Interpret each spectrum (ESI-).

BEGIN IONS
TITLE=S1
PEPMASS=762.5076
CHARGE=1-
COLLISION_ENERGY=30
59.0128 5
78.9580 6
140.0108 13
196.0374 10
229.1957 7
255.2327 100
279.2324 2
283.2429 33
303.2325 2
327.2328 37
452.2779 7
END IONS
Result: Level 3: PE 16:0_22:6 | C43H74NO8P | [M-H]-. Chain lengths come from the fragments; sn-positions and double-bond positions are open. Eluted at 2.3 min.
Peaks:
- m/z 452.2779 C28H38NO4-
- m/z 229.1957 C17H25-
- m/z 196.0374 C5H11NO5P-
- m/z 140.0108 C2H7NO4P-
- m/z 78.9580 O3P-
- m/z 59.0128 C2H3O2-

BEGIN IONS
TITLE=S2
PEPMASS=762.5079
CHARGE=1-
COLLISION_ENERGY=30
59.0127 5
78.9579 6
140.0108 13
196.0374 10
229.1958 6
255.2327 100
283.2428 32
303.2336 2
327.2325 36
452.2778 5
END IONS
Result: Head-group and chain ions give phosphatidylethanolamine: PE 16:0_22:6, C43H74NO8P, [M-H]-. Eluted at 2.3 min.
Peaks:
- m/z 452.2778 C28H38NO4-
- m/z 229.1958 C17H25-
- m/z 196.0374 C5H11NO5P-
- m/z 140.0108 C2H7NO4P-
- m/z 78.9579 O3P-
- m/z 59.0127 C2H3O2-

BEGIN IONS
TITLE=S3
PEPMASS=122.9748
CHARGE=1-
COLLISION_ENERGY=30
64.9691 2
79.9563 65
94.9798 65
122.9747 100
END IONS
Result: Likely formula C2H4O4S ([M-H]-, ion C2H3O4S-). Likely class: Organic sulfonic acids and derivatives. Estimated probability 1.00. Eluted at 2.4 min.
Peaks:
- m/z 122.9747 C2H3O4S- precursor
- m/z 94.9798 CH3O3S- loss of CO
Candidates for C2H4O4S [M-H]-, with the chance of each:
- Sulfoacetaldehyde, O=CCS(=O)(=O)O (39%)
- oxirane-2-sulfonic acid, O=S(=O)(O)C1CO1 (4%)
- none of these (57%)

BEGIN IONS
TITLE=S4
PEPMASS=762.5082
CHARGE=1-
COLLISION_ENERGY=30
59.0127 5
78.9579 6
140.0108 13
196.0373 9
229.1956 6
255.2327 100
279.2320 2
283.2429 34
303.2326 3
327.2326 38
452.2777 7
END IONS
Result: phosphatidylethanolamine; PE 16:0_22:6; C43H74NO8P; [M-H]-. Eluted at 2.4 min.
Peaks:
- m/z 452.2777 C28H38NO4-
- m/z 229.1956 C17H25-
- m/z 196.0373 C5H11NO5P-
- m/z 140.0108 C2H7NO4P-
- m/z 78.9579 O3P-
- m/z 59.0127 C2H3O2-

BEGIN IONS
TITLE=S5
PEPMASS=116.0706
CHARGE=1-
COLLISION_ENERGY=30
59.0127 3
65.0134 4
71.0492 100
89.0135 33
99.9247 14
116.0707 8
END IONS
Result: Composition C5H10NO2-; not identified further. Estimated probability 0.90. Eluted at 2.4 min.
Peaks:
- m/z 116.0707 C5H10NO2- precursor
- m/z 71.0492 C4H7O- loss of CH3NO

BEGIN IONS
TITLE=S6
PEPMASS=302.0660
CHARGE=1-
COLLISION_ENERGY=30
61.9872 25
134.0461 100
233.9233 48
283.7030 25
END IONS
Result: Composition C10H13ClN5O4-; not identified further. Estimated probability 0.92. Eluted at 2.4 min.
Peaks:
- m/z 134.0461 C5H4N5- loss of C5H9ClO4

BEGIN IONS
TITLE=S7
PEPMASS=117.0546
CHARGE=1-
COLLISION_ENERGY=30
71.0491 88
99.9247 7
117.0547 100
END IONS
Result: Unassigned. Eluted at 2.4 min.

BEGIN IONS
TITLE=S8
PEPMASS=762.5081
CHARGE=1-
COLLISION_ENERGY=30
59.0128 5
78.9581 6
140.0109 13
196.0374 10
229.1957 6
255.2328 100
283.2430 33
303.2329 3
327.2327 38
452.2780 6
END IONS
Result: Fragments are those of a phosphatidylethanolamine. Mass fits PE 16:0_22:6, C43H74NO8P, as [M-H]-. Eluted at 2.5 min.
Peaks:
- m/z 452.2780 C28H38NO4-
- m/z 229.1957 C17H25-
- m/z 196.0374 C5H11NO5P-
- m/z 140.0109 C2H7NO4P-
- m/z 78.9581 O3P-
- m/z 59.0128 C2H3O2-

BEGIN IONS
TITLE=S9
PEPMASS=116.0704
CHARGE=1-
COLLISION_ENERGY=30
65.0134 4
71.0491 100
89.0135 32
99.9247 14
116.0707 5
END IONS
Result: Composition C5H10NO2-; not identified further. Estimated probability 0.90. Eluted at 2.5 min.
Peaks:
- m/z 116.0707 C5H10NO2- precursor
- m/z 71.0491 C4H7O- loss of CH3NO

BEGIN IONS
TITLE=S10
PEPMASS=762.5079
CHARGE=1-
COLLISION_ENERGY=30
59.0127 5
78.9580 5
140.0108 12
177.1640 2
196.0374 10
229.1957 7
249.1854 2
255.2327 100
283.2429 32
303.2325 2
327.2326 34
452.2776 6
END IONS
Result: Lipid: PE 16:0_22:6 (C43H74NO8P, [M-H]-). Chain lengths come from the fragments; sn-positions and double-bond positions are open. Eluted at 2.5 min.
Peaks:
- m/z 229.1957 C17H25-
- m/z 196.0374 C5H11NO5P-
- m/z 140.0108 C2H7NO4P-
- m/z 78.9580 O3P-
- m/z 59.0127 C2H3O2-

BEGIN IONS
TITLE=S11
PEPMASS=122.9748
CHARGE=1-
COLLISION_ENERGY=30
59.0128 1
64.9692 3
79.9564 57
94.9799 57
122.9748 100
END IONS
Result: Likely formula C2H4O4S ([M-H]-, ion C2H3O4S-). Likely class: Organic sulfonic acids and derivatives. Estimated probability 1.00. Eluted at 2.6 min.
Peaks:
- m/z 122.9748 C2H3O4S- precursor
- m/z 94.9799 CH3O3S- loss of CO
- m/z 64.9692 HO2S- loss of C2H2O2
Candidates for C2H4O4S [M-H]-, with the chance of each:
- Sulfoacetaldehyde, O=CCS(=O)(=O)O (39%)
- oxirane-2-sulfonic acid, O=S(=O)(O)C1CO1 (4%)
- none of these (57%)

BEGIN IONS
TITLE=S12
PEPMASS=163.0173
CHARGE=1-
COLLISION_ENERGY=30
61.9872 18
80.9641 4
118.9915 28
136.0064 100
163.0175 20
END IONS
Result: Composition C4H7N2O3S-; not identified further. Estimated probability 0.99. Eluted at 2.6 min.
Peaks:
- m/z 163.0175 C4H7N2O3S- precursor
- m/z 136.0064 C3H6NO3S- loss of HCN
- m/z 118.9915 C2H3N2O2S- loss of C2H4O

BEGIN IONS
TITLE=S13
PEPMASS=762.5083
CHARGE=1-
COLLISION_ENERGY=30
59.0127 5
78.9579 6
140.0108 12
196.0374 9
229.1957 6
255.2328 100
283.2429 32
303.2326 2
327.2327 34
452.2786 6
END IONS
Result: phosphatidylethanolamine; PE 16:0_22:6; C43H74NO8P; [M-H]-. Eluted at 2.6 min.
Peaks:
- m/z 452.2786 C28H38NO4-
- m/z 229.1957 C17H25-
- m/z 196.0374 C5H11NO5P-
- m/z 140.0108 C2H7NO4P-
- m/z 78.9579 O3P-
- m/z 59.0127 C2H3O2-

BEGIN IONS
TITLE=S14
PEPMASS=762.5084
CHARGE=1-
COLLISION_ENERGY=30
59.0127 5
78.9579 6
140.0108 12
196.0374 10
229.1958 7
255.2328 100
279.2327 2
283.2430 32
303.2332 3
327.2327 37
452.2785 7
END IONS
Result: PE 16:0_22:6, C43H74NO8P, [M-H]-; phosphatidylethanolamine by its class-specific fragments. Double-bond positions are not determined. Eluted at 2.7 min.
Peaks:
- m/z 452.2785 C28H38NO4-
- m/z 196.0374 C5H11NO5P-
- m/z 140.0108 C2H7NO4P-
- m/z 78.9579 O3P-
- m/z 59.0127 C2H3O2-

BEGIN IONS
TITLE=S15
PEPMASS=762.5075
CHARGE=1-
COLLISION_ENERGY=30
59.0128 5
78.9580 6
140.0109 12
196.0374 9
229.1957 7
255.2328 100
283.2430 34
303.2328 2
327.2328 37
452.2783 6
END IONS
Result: phosphatidylethanolamine; PE 16:0_22:6; C43H74NO8P; [M-H]-. Eluted at 2.7 min.
Peaks:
- m/z 452.2783 C28H38NO4-
- m/z 229.1957 C17H25-
- m/z 196.0374 C5H11NO5P-
- m/z 140.0109 C2H7NO4P-
- m/z 78.9580 O3P-
- m/z 59.0128 C2H3O2-

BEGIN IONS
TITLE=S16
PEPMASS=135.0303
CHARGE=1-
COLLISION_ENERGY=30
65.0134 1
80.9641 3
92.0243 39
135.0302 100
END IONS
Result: Composition C5H3N4O-; not identified further. Estimated probability 0.92. Eluted at 2.7 min.
Peaks:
- m/z 135.0302 C5H3N4O- precursor
- m/z 92.0243 C4H2N3- loss of HNCO

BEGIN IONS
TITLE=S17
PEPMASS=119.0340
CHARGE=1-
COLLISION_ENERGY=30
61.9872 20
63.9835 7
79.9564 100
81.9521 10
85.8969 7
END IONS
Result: Not annotated. Eluted at 2.8 min.

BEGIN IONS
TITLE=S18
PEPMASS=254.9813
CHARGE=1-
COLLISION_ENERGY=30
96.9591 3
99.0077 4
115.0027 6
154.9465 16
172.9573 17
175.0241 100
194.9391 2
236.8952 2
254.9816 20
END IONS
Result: Likely formula C6H8O9S ([M-H]-, ion C6H7O9S-). Estimated probability 0.95. Eluted at 2.8 min.
Peaks:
- m/z 254.9816 C6H7O9S- precursor
- m/z 175.0241 C6H7O6- loss of SO3
- m/z 115.0027 C4H3O4- loss of C2H4O5S
- m/z 99.0077 C4H3O3- loss of C2H4O6S
Candidates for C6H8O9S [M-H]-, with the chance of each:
- ascorbic acid 2-sulfate, O=C1OC(C(O)CO)C(O)=C1OS(=O)(=O)O (26%)
- Ascorbic acid 3-sulfate, O=C1OC(C(O)CO)C(OS(=O)(=O)O)=C1O (8%)
- none of these (66%)

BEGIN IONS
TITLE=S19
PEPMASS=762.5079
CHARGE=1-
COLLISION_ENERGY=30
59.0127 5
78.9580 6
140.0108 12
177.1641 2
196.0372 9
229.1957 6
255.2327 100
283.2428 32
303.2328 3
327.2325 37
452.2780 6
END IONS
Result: Level 3: PE 16:0_22:6 | C43H74NO8P | [M-H]-. Double-bond positions are not determined. Eluted at 2.9 min.
Peaks:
- m/z 452.2780 C28H38NO4-
- m/z 229.1957 C17H25-
- m/z 196.0372 C5H11NO5P-
- m/z 140.0108 C2H7NO4P-
- m/z 78.9580 O3P-
- m/z 59.0127 C2H3O2-

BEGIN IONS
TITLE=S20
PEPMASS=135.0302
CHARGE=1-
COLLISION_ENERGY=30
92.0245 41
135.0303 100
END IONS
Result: Composition C5H3N4O-; not identified further. Estimated probability 0.92. Eluted at 2.9 min.
Peaks:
- m/z 135.0303 C5H3N4O- precursor
- m/z 92.0245 C4H2N3- loss of HNCO

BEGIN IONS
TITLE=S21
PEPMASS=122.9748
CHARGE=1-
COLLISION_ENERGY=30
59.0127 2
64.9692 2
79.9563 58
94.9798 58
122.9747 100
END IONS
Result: Likely formula C2H4O4S ([M-H]-, ion C2H3O4S-). Estimated probability 1.00. Eluted at 2.9 min.
Peaks:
- m/z 122.9747 C2H3O4S- precursor
- m/z 94.9798 CH3O3S- loss of CO
Candidates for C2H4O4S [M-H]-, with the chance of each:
- Sulfoacetaldehyde, O=CCS(=O)(=O)O (39%)
- oxirane-2-sulfonic acid, O=S(=O)(O)C1CO1 (4%)
- none of these (57%)

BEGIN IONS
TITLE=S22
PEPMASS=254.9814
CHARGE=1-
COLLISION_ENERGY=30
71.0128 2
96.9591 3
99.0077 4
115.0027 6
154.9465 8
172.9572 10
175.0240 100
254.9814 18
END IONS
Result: Likely formula C6H8O9S ([M-H]-, ion C6H7O9S-). Estimated probability 0.97. Eluted at 2.9 min.
Peaks:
- m/z 254.9814 C6H7O9S- precursor
- m/z 175.0240 C6H7O6- loss of SO3
- m/z 115.0027 C4H3O4- loss of C2H4O5S
Candidates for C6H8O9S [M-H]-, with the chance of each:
- ascorbic acid 2-sulfate, O=C1OC(C(O)CO)C(O)=C1OS(=O)(=O)O (26%)
- Ascorbic acid 3-sulfate, O=C1OC(C(O)CO)C(OS(=O)(=O)O)=C1O (8%)
- none of these (66%)

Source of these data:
Sample origin: Mus musculus
Instrument: Thermo Q Exactive HF-X Orbitrap
Genotype: hepatic Pptc7 knockout
Treatment: fasting 18 h
Extract: acetonitrile/methanol/water 4/4/2
Method: HILIC negative mode
Material: Liver
Sample: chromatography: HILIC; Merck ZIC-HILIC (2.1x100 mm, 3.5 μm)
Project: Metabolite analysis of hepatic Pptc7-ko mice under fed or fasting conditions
